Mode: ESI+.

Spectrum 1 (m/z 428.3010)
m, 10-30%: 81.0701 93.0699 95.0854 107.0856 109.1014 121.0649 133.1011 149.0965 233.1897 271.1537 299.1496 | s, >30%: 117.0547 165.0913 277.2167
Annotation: Composition C23H42NO6+; not identified further. (p = 1.00). RT = 10.7 min.
Peaks:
  299.1496 = C15H23O6+
  277.2167 = C18H29O2+
  271.1537 = C14H23O5+
  233.1897 = C16H25O+
  165.0913 = C10H13O2+
  149.0965 = C10H13O+
  133.1011 = C10H13+
  121.0649 = C8H9O+
  117.0547 = C5H9O3+
  109.1014 = C8H13+
  107.0856 = C8H11+
  95.0854 = C7H11+
  93.0699 = C7H9+
  81.0701 = C6H9+

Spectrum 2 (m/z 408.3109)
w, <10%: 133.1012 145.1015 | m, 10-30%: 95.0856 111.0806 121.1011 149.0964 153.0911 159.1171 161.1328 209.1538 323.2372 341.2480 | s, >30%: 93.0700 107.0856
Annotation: Composition C24H42NO4+; not identified further. (p = 1.00). RT = 10.7 min.
Peaks:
  341.2480 = C23H33O2+ (CH9NO2 lost)
  323.2372 = C23H31O+ (CH11NO3 lost)
  209.1538 = C13H21O2+
  161.1328 = C12H17+
  159.1171 = C12H15+
  153.0911 = C9H13O2+
  149.0964 = C10H13O+
  145.1015 = C11H13+
  133.1012 = C10H13+
  121.1011 = C9H13+
  111.0806 = C7H11O+
  107.0856 = C8H11+
  95.0856 = C7H11+
  93.0700 = C7H9+

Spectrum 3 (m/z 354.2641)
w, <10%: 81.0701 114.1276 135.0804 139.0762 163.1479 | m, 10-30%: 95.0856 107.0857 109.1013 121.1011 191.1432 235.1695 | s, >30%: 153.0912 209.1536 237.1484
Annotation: Composition C20H36NO4+; not identified further. (p = 1.00). RT = 10.7 min.
Peaks:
  237.1484 = C14H21O3+
  235.1695 = C15H23O2+
  209.1536 = C13H21O2+
  191.1432 = C13H19O+
  163.1479 = C12H19+
  153.0912 = C9H13O2+
  139.0762 = C8H11O2+
  135.0804 = C9H11O+
  121.1011 = C9H13+
  109.1013 = C8H13+
  107.0857 = C8H11+
  95.0856 = C7H11+
  81.0701 = C6H9+

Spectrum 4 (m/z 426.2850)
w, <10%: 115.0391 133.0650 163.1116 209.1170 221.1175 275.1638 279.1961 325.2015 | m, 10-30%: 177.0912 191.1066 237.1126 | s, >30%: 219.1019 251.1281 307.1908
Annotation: Ion C23H40NO6+, likely [M+NH4]+ of C23H36O6; structure open. (p = 0.97). RT = 10.8 min.
Peaks:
  325.2015 = C18H29O5+
  307.1908 = C18H27O4+
  279.1961 = C17H27O3+
  251.1281 = C14H19O4+
  237.1126 = C13H17O4+
  221.1175 = C13H17O3+
  219.1019 = C13H15O3+
  209.1170 = C12H17O3+
  191.1066 = C12H15O2+
  177.0912 = C11H13O2+
  163.1116 = C11H15O+
  133.0650 = C9H9O+
  115.0391 = C5H7O3+

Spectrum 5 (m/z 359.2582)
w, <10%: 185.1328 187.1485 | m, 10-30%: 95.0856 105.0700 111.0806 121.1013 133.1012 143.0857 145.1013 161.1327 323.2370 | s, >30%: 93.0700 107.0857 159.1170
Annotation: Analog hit: Iloprost | CC#CCC(C)C(O)C=CC1C(O)CC2CC(=CCCCC(=O)O)CC21 | [M+H-H2O]+ | delta +16.0313 | +CH4. That gives C23H35O3+. Treat the relationship as a lead only. RT = 10.8 min.
Peaks:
  323.2370 = C23H31O+ (2 H2O lost)
  187.1485 = C14H19+
  185.1328 = C14H17+
  161.1327 = C12H17+
  159.1170 = C12H15+
  145.1013 = C11H13+
  143.0857 = C11H11+
  133.1012 = C10H13+
  121.1013 = C9H13+
  107.0857 = C8H11+
  105.0700 = C8H9+
  95.0856 = C7H11+
  93.0700 = C7H9+

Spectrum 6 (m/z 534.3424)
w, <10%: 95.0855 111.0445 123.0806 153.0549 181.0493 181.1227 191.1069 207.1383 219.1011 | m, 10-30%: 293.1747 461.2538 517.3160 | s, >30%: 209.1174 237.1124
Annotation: Ion C30H48NO7+, likely [M+NH4]+ of C30H44O7; structure open. (p = 0.93). RT = 10.9 min.
Peaks:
  517.3160 = C30H45O7+ (NH3 lost)
  461.2538 = C26H37O7+ (C4H11N lost)
  293.1747 = C17H25O4+
  237.1124 = C13H17O4+
  219.1011 = C13H15O3+
  209.1174 = C12H17O3+
  191.1069 = C12H15O2+
  181.0493 = C9H9O4+
  153.0549 = C8H9O3+

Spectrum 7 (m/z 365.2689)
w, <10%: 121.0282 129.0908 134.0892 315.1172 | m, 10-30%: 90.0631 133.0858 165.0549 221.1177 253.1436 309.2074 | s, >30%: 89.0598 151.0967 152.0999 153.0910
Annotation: Ion C22H37O4+, likely [M+H]+ of C22H36O4; structure open. (p = 0.95). RT = 11.1 min.
Peaks:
  253.1436 = C14H21O4+
  221.1177 = C13H17O3+
  165.0549 = C9H9O3+
  153.0910 = C9H13O2+
  151.0967 = C6H15O4+
  129.0908 = C7H13O2+
  121.0282 = C7H5O2+
Ranked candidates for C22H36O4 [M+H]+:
  CC(C)(C)c1cc(CCC(=O)OCCCCCO)cc(C(C)(C)C)c1O (in silico), p=0.10
  CC(C)(C)OC(=O)CC12CC3CC(C1)CC(CC(=O)OC(C)(C)C)(C3)C2, p=0.06
  4,5-dibutoxy-3,6-ditert-butylcyclohexa-3,5-diene-1,2-dione, CCCCOC1=C(C(C)(C)C)C(=O)C(=O)C(C(C)(C)C)=C1OCCCC, p=0.04
  COc1c(C(C)(C)C)cc(CCC(=O)OCCCCO)cc1C(C)(C)C, p=0.03
  other, p=0.77

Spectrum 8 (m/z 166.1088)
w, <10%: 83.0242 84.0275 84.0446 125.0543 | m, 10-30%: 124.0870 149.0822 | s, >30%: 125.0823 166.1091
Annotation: Composition C7H12N5+; not identified further. (p = 1.00). RT = 11.1 min.
Peaks:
  166.1091 = C7H12N5+ (precursor)
  149.0822 = C7H9N4+ (NH3 lost)
  125.0823 = C5H9N4+ (C2H3N lost)
  124.0870 = C6H10N3+ (CH2N2 lost)

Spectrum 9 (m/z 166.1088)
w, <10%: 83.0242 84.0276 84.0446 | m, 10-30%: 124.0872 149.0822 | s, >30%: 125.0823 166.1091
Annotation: Composition C7H12N5+; not identified further. (p = 1.00). RT = 11.2 min.
Peaks:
  166.1091 = C7H12N5+ (precursor)
  149.0822 = C7H9N4+ (NH3 lost)
  125.0823 = C5H9N4+ (C2H3N lost)
  124.0872 = C6H10N3+ (CH2N2 lost)

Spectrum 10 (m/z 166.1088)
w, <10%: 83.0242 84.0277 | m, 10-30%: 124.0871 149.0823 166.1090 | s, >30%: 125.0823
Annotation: Composition C7H12N5+; not identified further. (p = 1.00). RT = 11.4 min.
Peaks:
  166.1090 = C7H12N5+ (precursor)
  149.0823 = C7H9N4+ (NH3 lost)
  125.0823 = C5H9N4+ (C2H3N lost)
  124.0871 = C6H10N3+ (CH2N2 lost)

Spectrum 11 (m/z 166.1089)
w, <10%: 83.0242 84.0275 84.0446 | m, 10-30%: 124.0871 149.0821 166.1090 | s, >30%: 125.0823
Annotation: Composition C7H12N5+; not identified further. (p = 1.00). RT = 11.5 min.
Peaks:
  166.1090 = C7H12N5+ (precursor)
  149.0821 = C7H9N4+ (NH3 lost)
  125.0823 = C5H9N4+ (C2H3N lost)
  124.0871 = C6H10N3+ (CH2N2 lost)

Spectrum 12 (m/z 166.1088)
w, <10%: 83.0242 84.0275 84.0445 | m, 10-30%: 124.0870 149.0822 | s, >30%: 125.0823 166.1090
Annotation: Composition C7H12N5+; not identified further. (p = 1.00). RT = 11.6 min.
Peaks:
  166.1090 = C7H12N5+ (precursor)
  149.0822 = C7H9N4+ (NH3 lost)
  125.0823 = C5H9N4+ (C2H3N lost)
  124.0870 = C6H10N3+ (CH2N2 lost)

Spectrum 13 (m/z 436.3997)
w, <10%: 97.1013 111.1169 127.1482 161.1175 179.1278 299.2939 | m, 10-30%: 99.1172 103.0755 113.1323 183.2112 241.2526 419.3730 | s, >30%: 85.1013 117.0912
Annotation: Ion C24H54NO5+, likely [M+NH4]+ of C24H50O5; structure open. Likely class: Organooxygen compounds. (p = 0.97). RT = 11.7 min.
Peaks:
  419.3730 = C24H51O5+ (NH3 lost)
  183.2112 = C13H27+
  179.1278 = C8H19O4+
  161.1175 = C8H17O3+
  127.1482 = C9H19+
  117.0912 = C6H13O2+
  113.1323 = C8H17+
  111.1169 = C8H15+
  103.0755 = C5H11O2+
  99.1172 = C7H15+
  97.1013 = C7H13+
  85.1013 = C6H13+
Ranked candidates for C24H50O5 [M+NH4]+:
  CCCCCCCCCCCCCOCC(C)OCC(C)OCC(C)OCCO (in silico), p=0.07
  CCCCCCCCCCCCCOCC(C)OCC(C)OCCOCCOC (in silico), p=0.06
  other, p=0.87

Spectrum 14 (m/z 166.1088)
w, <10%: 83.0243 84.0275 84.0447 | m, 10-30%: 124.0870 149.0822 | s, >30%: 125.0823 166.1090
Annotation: Composition C7H12N5+; not identified further. (p = 1.00). RT = 11.7 min.
Peaks:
  166.1090 = C7H12N5+ (precursor)
  149.0822 = C7H9N4+ (NH3 lost)
  125.0823 = C5H9N4+ (C2H3N lost)
  124.0870 = C6H10N3+ (CH2N2 lost)

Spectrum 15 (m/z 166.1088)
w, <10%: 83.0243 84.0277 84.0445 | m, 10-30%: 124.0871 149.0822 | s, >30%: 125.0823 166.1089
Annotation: Composition C7H12N5+; not identified further. (p = 1.00). RT = 11.8 min.
Peaks:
  166.1089 = C7H12N5+ (precursor)
  149.0822 = C7H9N4+ (NH3 lost)
  125.0823 = C5H9N4+ (C2H3N lost)
  124.0871 = C6H10N3+ (CH2N2 lost)

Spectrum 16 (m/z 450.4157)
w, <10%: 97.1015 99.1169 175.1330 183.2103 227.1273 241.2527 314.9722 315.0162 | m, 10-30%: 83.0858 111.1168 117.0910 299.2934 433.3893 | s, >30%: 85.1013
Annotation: Ion C25H56NO5+, likely [M+NH4]+ of C25H52O5; structure open. Likely class: Organooxygen compounds. (p = 0.95). RT = 11.8 min.
Peaks:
  433.3893 = C25H53O5+ (NH3 lost)
  241.2527 = C16H33O+
  183.2103 = C13H27+
  175.1330 = C9H19O3+
  117.0910 = C6H13O2+
  111.1168 = C8H15+
  99.1169 = C7H15+
  97.1015 = C7H13+
  85.1013 = C6H13+
  83.0858 = C6H11+
Ranked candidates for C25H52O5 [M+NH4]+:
  CCCCCCCCCCCCCOCC(C)OCC(C)OCC(C)OCC(C)O (in silico), p=0.17
  CC(C)CCCCCCCCCCOCC(C)OCC(C)OCC(C)OCC(C)O (in silico), p=0.03
  other, p=0.80

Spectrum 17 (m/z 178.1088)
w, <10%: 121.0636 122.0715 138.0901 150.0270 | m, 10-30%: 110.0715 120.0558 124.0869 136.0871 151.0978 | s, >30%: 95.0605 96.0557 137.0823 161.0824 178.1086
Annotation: Composition C8H12N5+; not identified further. (p = 1.00). RT = 11.8 min.
Peaks:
  178.1086 = C8H12N5+ (precursor)
  161.0824 = C8H9N4+ (NH3 lost)
  151.0978 = C7H11N4+ (HCN lost)
  137.0823 = C6H9N4+ (C2H3N lost)
  136.0871 = C7H10N3+ (CH2N2 lost)
  124.0869 = C6H10N3+ (C2H2N2 lost)
  122.0715 = C6H8N3+ (C2H4N2 lost)
  120.0558 = C6H6N3+ (C2H6N2 lost)
  110.0715 = C5H8N3+ (C3H4N2 lost)
  96.0557 = C4H6N3+ (C4H6N2 lost)
  95.0605 = C5H7N2+ (C3H5N3 lost)

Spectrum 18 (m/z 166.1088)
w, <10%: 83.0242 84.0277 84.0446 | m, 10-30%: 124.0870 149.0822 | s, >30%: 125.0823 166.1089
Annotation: Composition C7H12N5+; not identified further. (p = 1.00). RT = 11.8 min.
Peaks:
  166.1089 = C7H12N5+ (precursor)
  149.0822 = C7H9N4+ (NH3 lost)
  125.0823 = C5H9N4+ (C2H3N lost)
  124.0870 = C6H10N3+ (CH2N2 lost)

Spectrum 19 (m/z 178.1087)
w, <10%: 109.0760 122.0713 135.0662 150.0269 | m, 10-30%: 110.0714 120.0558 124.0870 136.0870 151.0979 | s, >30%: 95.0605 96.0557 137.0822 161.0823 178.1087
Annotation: Composition C8H12N5+; not identified further. (p = 1.00). RT = 11.9 min.
Peaks:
  178.1087 = C8H12N5+ (precursor)
  161.0823 = C8H9N4+ (NH3 lost)
  151.0979 = C7H11N4+ (HCN lost)
  137.0822 = C6H9N4+ (C2H3N lost)
  136.0870 = C7H10N3+ (CH2N2 lost)
  124.0870 = C6H10N3+ (C2H2N2 lost)
  122.0713 = C6H8N3+ (C2H4N2 lost)
  120.0558 = C6H6N3+ (C2H6N2 lost)
  110.0714 = C5H8N3+ (C3H4N2 lost)
  96.0557 = C4H6N3+ (C4H6N2 lost)
  95.0605 = C5H7N2+ (C3H5N3 lost)

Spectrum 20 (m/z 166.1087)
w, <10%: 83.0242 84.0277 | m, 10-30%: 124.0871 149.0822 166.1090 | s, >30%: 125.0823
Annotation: Composition C7H12N5+; not identified further. (p = 1.00). RT = 11.9 min.
Peaks:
  166.1090 = C7H12N5+ (precursor)
  149.0822 = C7H9N4+ (NH3 lost)
  125.0823 = C5H9N4+ (C2H3N lost)
  124.0871 = C6H10N3+ (CH2N2 lost)

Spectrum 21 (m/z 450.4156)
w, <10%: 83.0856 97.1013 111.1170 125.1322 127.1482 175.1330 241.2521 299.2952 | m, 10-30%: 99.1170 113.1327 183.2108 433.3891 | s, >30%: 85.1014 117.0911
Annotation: Ion C25H56NO5+, likely [M+NH4]+ of C25H52O5; structure open. Likely class: Organooxygen compounds. (p = 0.97). RT = 12.0 min.
Peaks:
  433.3891 = C25H53O5+ (NH3 lost)
  241.2521 = C16H33O+
  183.2108 = C13H27+
  127.1482 = C9H19+
  125.1322 = C9H17+
  117.0911 = C6H13O2+
  113.1327 = C8H17+
  111.1170 = C8H15+
  99.1170 = C7H15+
  97.1013 = C7H13+
  85.1014 = C6H13+
  83.0856 = C6H11+
Ranked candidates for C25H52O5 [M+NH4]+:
  CCCCCCCCCCCCCOCC(C)OCC(C)OCC(C)OCC(C)O (in silico), p=0.17
  CC(C)CCCCCCCCCCOCC(C)OCC(C)OCC(C)OCC(C)O (in silico), p=0.03
  other, p=0.80

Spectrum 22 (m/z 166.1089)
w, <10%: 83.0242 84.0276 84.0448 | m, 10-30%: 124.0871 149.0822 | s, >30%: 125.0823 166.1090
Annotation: Composition C7H12N5+; not identified further. (p = 1.00). RT = 12.0 min.
Peaks:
  166.1090 = C7H12N5+ (precursor)
  149.0822 = C7H9N4+ (NH3 lost)
  125.0823 = C5H9N4+ (C2H3N lost)
  124.0871 = C6H10N3+ (CH2N2 lost)

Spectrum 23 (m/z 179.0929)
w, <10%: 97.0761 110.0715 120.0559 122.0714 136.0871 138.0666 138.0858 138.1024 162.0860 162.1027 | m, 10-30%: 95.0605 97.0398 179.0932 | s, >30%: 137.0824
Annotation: Composition C8H11N4O+; not identified further. (p = 0.96). RT = 12.1 min.
Peaks:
  179.0932 = C8H11N4O+ (precursor)
  138.0666 = C6H8N3O+ (C2H3N lost)
  137.0824 = C6H9N4+ (C2H2O lost)
  122.0714 = C6H8N3+ (C2H3NO lost)
  120.0559 = C6H6N3+ (C2H5NO lost)
  97.0398 = C4H5N2O+ (C4H6N2 lost)
  95.0605 = C5H7N2+ (C3H4N2O lost)

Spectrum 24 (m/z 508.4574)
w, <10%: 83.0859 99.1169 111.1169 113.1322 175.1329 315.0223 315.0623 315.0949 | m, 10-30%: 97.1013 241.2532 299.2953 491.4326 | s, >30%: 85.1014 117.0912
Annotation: Ion C28H62NO6+, likely [M+NH4]+ of C28H58O6; structure open. Likely class: Organooxygen compounds. (p = 0.97). RT = 12.2 min.
Peaks:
  491.4326 = C28H59O6+ (NH3 lost)
  241.2532 = C16H33O+
  175.1329 = C9H19O3+
  117.0912 = C6H13O2+
  113.1322 = C8H17+
  111.1169 = C8H15+
  99.1169 = C7H15+
  97.1013 = C7H13+
  85.1014 = C6H13+
  83.0859 = C6H11+
Ranked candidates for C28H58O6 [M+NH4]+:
  CCCCCCCCCCCCCOCC(C)OCC(C)OCC(C)OCC(C)OCC(C)O (in silico), p=0.17
  other, p=0.83

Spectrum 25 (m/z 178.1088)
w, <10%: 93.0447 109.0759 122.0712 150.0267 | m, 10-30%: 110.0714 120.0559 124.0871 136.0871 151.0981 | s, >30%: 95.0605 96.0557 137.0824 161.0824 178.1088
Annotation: Composition C8H12N5+; not identified further. (p = 1.00). RT = 12.2 min.
Peaks:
  178.1088 = C8H12N5+ (precursor)
  161.0824 = C8H9N4+ (NH3 lost)
  151.0981 = C7H11N4+ (HCN lost)
  137.0824 = C6H9N4+ (C2H3N lost)
  136.0871 = C7H10N3+ (CH2N2 lost)
  124.0871 = C6H10N3+ (C2H2N2 lost)
  122.0712 = C6H8N3+ (C2H4N2 lost)
  120.0559 = C6H6N3+ (C2H6N2 lost)
  110.0714 = C5H8N3+ (C3H4N2 lost)
  96.0557 = C4H6N3+ (C4H6N2 lost)
  95.0605 = C5H7N2+ (C3H5N3 lost)

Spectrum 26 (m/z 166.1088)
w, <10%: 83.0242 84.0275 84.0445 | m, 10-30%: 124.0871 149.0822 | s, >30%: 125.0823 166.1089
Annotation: Composition C7H12N5+; not identified further. (p = 1.00). RT = 12.2 min.
Peaks:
  166.1089 = C7H12N5+ (precursor)
  149.0822 = C7H9N4+ (NH3 lost)
  125.0823 = C5H9N4+ (C2H3N lost)
  124.0871 = C6H10N3+ (CH2N2 lost)

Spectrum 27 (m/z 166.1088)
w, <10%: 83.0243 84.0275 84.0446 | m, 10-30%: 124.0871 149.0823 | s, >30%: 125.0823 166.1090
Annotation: Composition C7H12N5+; not identified further. (p = 1.00). RT = 12.3 min.
Peaks:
  166.1090 = C7H12N5+ (precursor)
  149.0823 = C7H9N4+ (NH3 lost)
  125.0823 = C5H9N4+ (C2H3N lost)
  124.0871 = C6H10N3+ (CH2N2 lost)

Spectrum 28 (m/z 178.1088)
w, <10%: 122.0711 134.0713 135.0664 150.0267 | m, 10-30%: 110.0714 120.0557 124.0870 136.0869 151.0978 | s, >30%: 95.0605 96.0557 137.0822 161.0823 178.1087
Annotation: Composition C8H12N5+; not identified further. (p = 1.00). RT = 12.4 min.
Peaks:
  178.1087 = C8H12N5+ (precursor)
  161.0823 = C8H9N4+ (NH3 lost)
  151.0978 = C7H11N4+ (HCN lost)
  137.0822 = C6H9N4+ (C2H3N lost)
  136.0869 = C7H10N3+ (CH2N2 lost)
  135.0664 = C6H7N4+ (C2H5N lost)
  124.0870 = C6H10N3+ (C2H2N2 lost)
  122.0711 = C6H8N3+ (C2H4N2 lost)
  120.0557 = C6H6N3+ (C2H6N2 lost)
  110.0714 = C5H8N3+ (C3H4N2 lost)
  96.0557 = C4H6N3+ (C4H6N2 lost)
  95.0605 = C5H7N2+ (C3H5N3 lost)

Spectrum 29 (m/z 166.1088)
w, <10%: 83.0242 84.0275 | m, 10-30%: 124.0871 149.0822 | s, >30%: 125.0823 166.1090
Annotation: Composition C7H12N5+; not identified further. (p = 1.00). RT = 12.4 min.
Peaks:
  166.1090 = C7H12N5+ (precursor)
  149.0822 = C7H9N4+ (NH3 lost)
  125.0823 = C5H9N4+ (C2H3N lost)
  124.0871 = C6H10N3+ (CH2N2 lost)

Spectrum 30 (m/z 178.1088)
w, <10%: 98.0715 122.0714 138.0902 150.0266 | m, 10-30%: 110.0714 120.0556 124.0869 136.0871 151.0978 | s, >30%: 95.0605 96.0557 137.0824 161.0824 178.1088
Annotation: Composition C8H12N5+; not identified further. (p = 1.00). RT = 12.5 min.
Peaks:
  178.1088 = C8H12N5+ (precursor)
  161.0824 = C8H9N4+ (NH3 lost)
  151.0978 = C7H11N4+ (HCN lost)
  137.0824 = C6H9N4+ (C2H3N lost)
  136.0871 = C7H10N3+ (CH2N2 lost)
  124.0869 = C6H10N3+ (C2H2N2 lost)
  122.0714 = C6H8N3+ (C2H4N2 lost)
  120.0556 = C6H6N3+ (C2H6N2 lost)
  110.0714 = C5H8N3+ (C3H4N2 lost)
  96.0557 = C4H6N3+ (C4H6N2 lost)
  95.0605 = C5H7N2+ (C3H5N3 lost)

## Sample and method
Source given for the study: Ocean Environmental Samples
Mass spectrometer: Q Exactive
Method: Q Exactive LC-MS
Project: 220420 PlumesBlooms EnvMetabOrbi
